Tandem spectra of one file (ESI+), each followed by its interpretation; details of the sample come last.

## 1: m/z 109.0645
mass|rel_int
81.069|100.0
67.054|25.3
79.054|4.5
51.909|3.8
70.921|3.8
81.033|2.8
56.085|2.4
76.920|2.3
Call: Composition C7H9O+; not identified further. Eluted at 5.6 min.
Annotated peaks: 67.054: C5H7+; 79.054: C6H7+; 81.069: C6H9+

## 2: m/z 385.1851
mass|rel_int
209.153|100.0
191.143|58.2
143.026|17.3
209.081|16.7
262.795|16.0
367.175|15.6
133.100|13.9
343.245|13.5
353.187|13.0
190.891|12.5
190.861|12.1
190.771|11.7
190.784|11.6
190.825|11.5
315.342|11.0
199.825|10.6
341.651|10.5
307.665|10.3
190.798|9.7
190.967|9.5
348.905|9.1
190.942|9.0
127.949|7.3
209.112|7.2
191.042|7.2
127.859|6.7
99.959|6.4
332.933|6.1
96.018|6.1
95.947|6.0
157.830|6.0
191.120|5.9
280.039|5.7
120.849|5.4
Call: Composition C19H29O8+; not identified further. Eluted at 6.2 min.
Annotated peaks: 133.100: C10H13+; 191.143: C13H19O+; 209.081: C11H13O4+; 209.153: C13H21O2+; 367.175: C19H27O7+

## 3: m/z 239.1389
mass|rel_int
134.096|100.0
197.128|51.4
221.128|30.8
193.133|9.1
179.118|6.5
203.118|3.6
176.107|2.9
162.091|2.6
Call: Ion C12H19N2O3+, likely [M+H]+ of C12H18N2O3; structure open. Likely class: Carboxylic acids and derivatives. Eluted at 6.1 min.
Ranked candidates for C12H18N2O3 [M+H]+: CC(=O)NC(CCCCn1cccc1)C(=O)O (in silico): 18%; none of these: 82%
Annotated peaks: 134.096: C9H12N+; 179.118: C10H15N2O+; 193.133: C11H17N2O+; 197.128: C10H17N2O2+; 221.128: C12H17N2O2+

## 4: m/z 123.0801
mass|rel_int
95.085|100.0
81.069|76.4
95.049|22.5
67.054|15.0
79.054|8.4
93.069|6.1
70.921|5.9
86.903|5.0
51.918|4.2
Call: Composition C8H11O+; not identified further. Eluted at 6.0 min.
Annotated peaks: 67.054: C5H7+; 79.054: C6H7+; 81.069: C6H9+; 93.069: C7H9+; 95.049: C6H7O+; 95.085: C7H11+

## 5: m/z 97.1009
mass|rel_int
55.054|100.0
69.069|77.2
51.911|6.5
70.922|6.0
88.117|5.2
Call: Composition C7H13+; not identified further. Eluted at 6.3 min.
Annotated peaks: 55.054: C4H7+; 69.069: C5H9+

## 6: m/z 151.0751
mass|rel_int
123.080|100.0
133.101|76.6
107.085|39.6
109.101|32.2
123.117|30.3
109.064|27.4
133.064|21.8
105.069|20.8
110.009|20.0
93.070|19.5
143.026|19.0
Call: Composition C9H11O2+; not identified further. Eluted at 5.9 min.
Annotated peaks: 93.070: C7H9+; 105.069: C8H9+; 107.085: C8H11+; 109.064: C7H9O+; 123.080: C8H11O+; 133.064: C9H9O+

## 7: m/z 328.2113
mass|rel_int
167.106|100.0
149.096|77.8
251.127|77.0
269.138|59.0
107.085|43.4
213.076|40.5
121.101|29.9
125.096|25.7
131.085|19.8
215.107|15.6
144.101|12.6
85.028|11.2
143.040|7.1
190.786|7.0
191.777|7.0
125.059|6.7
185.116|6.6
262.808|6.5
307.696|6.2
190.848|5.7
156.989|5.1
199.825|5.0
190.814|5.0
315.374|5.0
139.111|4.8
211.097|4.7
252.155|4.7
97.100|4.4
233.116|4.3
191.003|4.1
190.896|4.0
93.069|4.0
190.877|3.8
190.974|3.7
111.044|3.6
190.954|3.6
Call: Composition C17H30NO5+; not identified further. Eluted at 6.3 min.
Annotated peaks: 85.028: C4H5O2+; 97.100: C7H13+; 107.085: C8H11+; 121.101: C9H13+; 125.059: C7H9O2+; 125.096: C8H13O+; 131.085: C10H11+; 139.111: C9H15O+; 144.101: C7H14NO2+; 149.096: C10H13O+; 167.106: C10H15O2+; 185.116: C10H17O3+; 213.076: C10H13O5+; 215.107: C14H15O2+; 233.116: C14H17O3+; 251.127: C14H19O4+; 269.138: C14H21O5+

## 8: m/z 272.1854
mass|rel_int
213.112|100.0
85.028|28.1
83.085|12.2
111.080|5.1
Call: Composition C14H26NO4+; not identified further. Likely class: Fatty Acyls. Eluted at 5.5 min.
Annotated peaks: 83.085: C6H11+; 85.028: C4H5O2+; 111.080: C7H11O+; 213.112: C11H17O4+

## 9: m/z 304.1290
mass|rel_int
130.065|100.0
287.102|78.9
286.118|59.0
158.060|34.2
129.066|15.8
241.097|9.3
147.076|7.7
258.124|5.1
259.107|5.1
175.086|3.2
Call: Ion C15H18N3O4+, likely [M+H]+ of C15H17N3O4; structure open. Eluted at 5.2 min.
Ranked candidates for C15H17N3O4 [M+H]+: indol-3-ylacetylglutamine, NC(=O)CCC(NC(=O)Cc1c[nH]c2ccccc12)C(=O)O: 38%; NC(=O)CCC(NC(=O)Cc1cc2ccccc2[nH]1)C(=O)O: 4%; none of these: 58%
Annotated peaks: 129.066: C5H9N2O2+; 130.065: C9H8N+; 147.076: C5H11N2O3+; 158.060: C10H8NO+; 241.097: C14H13N2O2+; 258.124: C14H16N3O2+; 259.107: C14H15N2O3+; 286.118: C15H16N3O3+; 287.102: C15H15N2O4+

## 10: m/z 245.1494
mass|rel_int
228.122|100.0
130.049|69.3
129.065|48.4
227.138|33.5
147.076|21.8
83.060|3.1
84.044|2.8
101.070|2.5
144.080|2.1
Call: Ion C11H21N2O4+, likely [M+H]+ of C11H20N2O4; structure open. Likely class: Carboxylic acids and derivatives. Eluted at 5.4 min.
Ranked candidates for C11H20N2O4 [M+H]+: isocaproylglutamine, CC(C)CCC(=O)NC(CCC(N)=O)C(=O)O: 8%; hexanoylglutamine, CCCCCC(=O)NC(CCC(N)=O)C(=O)O: 7%; none of these: 85%
Annotated peaks: 129.065: C5H9N2O2+; 130.049: C5H8NO3+; 147.076: C5H11N2O3+; 227.138: C11H19N2O3+; 228.122: C11H18NO4+

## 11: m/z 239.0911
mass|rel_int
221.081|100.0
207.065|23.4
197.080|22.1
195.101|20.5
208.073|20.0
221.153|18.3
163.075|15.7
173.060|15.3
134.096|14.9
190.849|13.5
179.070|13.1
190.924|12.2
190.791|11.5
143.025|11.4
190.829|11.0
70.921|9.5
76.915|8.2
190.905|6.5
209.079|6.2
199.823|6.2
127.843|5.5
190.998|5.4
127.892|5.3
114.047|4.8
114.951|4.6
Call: Composition C12H15O5+; not identified further. Eluted at 6.3 min.
Annotated peaks: 163.075: C10H11O2+; 173.060: C11H9O2+; 179.070: C10H11O3+; 195.101: C11H15O3+; 197.080: C10H13O4+; 207.065: C11H11O4+; 208.073: C11H12O4+•; 221.081: C12H13O4+

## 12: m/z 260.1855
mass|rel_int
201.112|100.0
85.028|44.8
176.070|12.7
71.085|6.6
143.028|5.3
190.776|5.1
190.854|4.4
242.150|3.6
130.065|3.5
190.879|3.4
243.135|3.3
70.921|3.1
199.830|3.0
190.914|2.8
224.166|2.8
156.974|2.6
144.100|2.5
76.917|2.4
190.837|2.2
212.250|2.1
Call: Composition C13H26NO4+; not identified further. Eluted at 5.3 min.
Annotated peaks: 71.085: C5H11+; 85.028: C4H5O2+; 201.112: C10H17O4+

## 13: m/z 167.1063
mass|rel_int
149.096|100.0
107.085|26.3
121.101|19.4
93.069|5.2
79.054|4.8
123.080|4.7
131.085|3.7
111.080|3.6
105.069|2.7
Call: Composition C10H15O2+; not identified further. Eluted at 5.4 min.
Annotated peaks: 79.054: C6H7+; 93.069: C7H9+; 107.085: C8H11+; 121.101: C9H13+; 123.080: C8H11O+; 149.096: C10H13O+

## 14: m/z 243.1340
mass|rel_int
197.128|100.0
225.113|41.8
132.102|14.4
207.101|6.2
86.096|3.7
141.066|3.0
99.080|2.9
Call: Ion C11H19N2O4+, likely [M+H]+ of C11H18N2O4; structure open. Likely class: Carboxylic acids and derivatives. Eluted at 5.2 min.
Ranked candidates for C11H18N2O4 [M+H]+: Pyroglutamylleucine, CC(C)CC(NC(=O)C1CCC(=O)N1)C(=O)O: 20%; PyroglutamylIsoleucine, CCC(C)C(NC(=O)C1CCC(=O)N1)C(=O)O: 6%; none of these: 74%
Annotated peaks: 132.102: C6H14NO2+; 197.128: C10H17N2O2+

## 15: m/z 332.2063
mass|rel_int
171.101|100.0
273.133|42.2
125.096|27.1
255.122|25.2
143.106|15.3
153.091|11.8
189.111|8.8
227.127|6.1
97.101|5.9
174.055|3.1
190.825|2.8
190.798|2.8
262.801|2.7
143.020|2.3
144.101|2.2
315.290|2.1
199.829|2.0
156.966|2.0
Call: Composition C16H30NO6+; not identified further. Eluted at 5.3 min.
Annotated peaks: 97.101: C7H13+; 125.096: C8H13O+; 143.106: C8H15O2+; 153.091: C9H13O2+; 171.101: C9H15O3+; 189.111: C9H17O4+; 227.127: C12H19O4+; 255.122: C13H19O5+; 273.133: C13H21O6+

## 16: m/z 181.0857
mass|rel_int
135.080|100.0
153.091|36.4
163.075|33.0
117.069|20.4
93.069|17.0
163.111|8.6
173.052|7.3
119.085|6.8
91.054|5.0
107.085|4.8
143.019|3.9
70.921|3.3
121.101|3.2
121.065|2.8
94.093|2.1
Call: Ion C10H13O3+, likely [M+H]+ of C10H12O3; structure open. Eluted at 6.2 min.
Annotated peaks: 91.054: C7H7+; 93.069: C7H9+; 107.085: C8H11+; 117.069: C9H9+; 119.085: C9H11+; 135.080: C9H11O+; 153.091: C9H13O2+; 163.075: C10H11O2+

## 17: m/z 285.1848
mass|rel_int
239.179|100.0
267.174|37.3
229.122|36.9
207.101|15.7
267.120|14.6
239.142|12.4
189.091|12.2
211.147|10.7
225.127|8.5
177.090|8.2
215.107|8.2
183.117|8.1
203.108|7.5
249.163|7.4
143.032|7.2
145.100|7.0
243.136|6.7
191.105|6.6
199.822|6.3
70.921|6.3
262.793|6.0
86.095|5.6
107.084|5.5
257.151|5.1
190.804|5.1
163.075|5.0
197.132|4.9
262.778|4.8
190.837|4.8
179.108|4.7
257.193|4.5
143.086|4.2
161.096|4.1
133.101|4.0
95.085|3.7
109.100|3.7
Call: Composition C19H25O2+; not identified further. Eluted at 5.8 min.
Annotated peaks: 107.084: C8H11+; 143.086: C11H11+; 145.100: C11H13+; 161.096: C11H13O+; 163.075: C10H11O2+; 177.090: C11H13O2+; 183.117: C14H15+; 189.091: C12H13O2+; 197.132: C15H17+; 211.147: C16H19+; 215.107: C14H15O2+; 225.127: C16H17O+; 229.122: C15H17O2+; 239.142: C17H19O+; 239.179: C18H23+; 249.163: C19H21+; 267.174: C19H23O+

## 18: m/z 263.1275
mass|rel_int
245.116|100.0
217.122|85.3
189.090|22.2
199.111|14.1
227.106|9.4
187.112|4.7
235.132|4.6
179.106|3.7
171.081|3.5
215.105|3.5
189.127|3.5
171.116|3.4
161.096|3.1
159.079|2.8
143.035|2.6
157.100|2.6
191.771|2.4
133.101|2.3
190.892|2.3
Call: Ion C15H19O4+, likely [M+H]+ of C15H18O4; structure open. Eluted at 6.3 min.
Annotated peaks: 187.112: C13H15O+; 189.090: C12H13O2+; 199.111: C14H15O+; 217.122: C14H17O2+; 227.106: C15H15O2+; 235.132: C14H19O3+; 245.116: C15H17O3+

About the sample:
Organism: Homo sapiens
Acquired on: LTQ Orbitrap
This injection: material: urine; time: 48 h; treatment: bilberry (Vaccinium myrtillus) supplement; method: positive ionization, DDA, LTQ Orbitrap
Study: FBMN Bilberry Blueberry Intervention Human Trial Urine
